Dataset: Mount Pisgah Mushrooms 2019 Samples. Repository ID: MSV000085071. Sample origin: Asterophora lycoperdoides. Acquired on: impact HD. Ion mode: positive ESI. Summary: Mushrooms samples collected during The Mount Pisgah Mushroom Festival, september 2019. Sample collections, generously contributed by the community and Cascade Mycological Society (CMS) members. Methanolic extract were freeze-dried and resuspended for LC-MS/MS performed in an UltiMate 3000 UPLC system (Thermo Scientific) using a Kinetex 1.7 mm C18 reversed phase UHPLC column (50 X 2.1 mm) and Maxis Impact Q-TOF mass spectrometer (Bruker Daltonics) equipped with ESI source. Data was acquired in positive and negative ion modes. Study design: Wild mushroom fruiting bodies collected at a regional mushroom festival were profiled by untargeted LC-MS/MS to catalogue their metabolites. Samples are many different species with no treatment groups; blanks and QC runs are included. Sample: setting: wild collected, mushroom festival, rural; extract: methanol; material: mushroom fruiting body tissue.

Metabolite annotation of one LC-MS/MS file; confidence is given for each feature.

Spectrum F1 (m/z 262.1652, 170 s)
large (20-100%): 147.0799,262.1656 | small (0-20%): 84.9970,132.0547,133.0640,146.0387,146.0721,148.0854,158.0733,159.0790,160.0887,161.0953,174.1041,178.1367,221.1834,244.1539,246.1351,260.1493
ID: Best formula C12H23NO5 as [M+H]+; not identified further.
Fragment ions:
262.1656 = precursor
244.1539 = C12H22NO4+
161.0953 = C11H13O+
160.0887 = C11H12O+•
158.0733 = C11H10O+•
147.0799 = C10H11O+
146.0721 = C10H10O+•
133.0640 = C9H9O+

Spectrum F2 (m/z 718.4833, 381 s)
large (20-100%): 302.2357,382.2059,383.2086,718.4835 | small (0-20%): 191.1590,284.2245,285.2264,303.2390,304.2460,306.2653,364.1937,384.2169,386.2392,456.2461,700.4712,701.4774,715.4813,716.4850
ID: Level 4: C41H60FN7O3 | [M+H]+.
Fragment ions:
718.4835 = precursor
700.4712 = C41H59FN7O2+
302.2357 = C14H29FN5O+
284.2245 = C14H27FN5+

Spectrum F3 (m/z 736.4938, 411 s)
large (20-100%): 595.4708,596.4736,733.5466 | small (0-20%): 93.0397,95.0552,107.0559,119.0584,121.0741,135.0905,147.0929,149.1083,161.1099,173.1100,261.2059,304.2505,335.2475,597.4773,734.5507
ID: [M+H]+ of PE 36:6, C41H70NO8P (rule-based lipid annotation).
Fragment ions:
261.2059 = C14H29O4+

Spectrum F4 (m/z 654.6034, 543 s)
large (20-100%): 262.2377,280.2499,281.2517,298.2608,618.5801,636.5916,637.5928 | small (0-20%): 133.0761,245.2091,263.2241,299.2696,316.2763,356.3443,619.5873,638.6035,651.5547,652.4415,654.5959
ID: C40H80NO5+; most likely C40H79NO5 as [M+H]+. No structure assigned. Likely class: Sphingolipids.
Fragment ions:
654.5959 = precursor
636.5916 = C40H78NO4+
618.5801 = C40H76NO3+
316.2763 = C22H36O+•
263.2241 = C17H29NO+•
262.2377 = C14H32NO3+
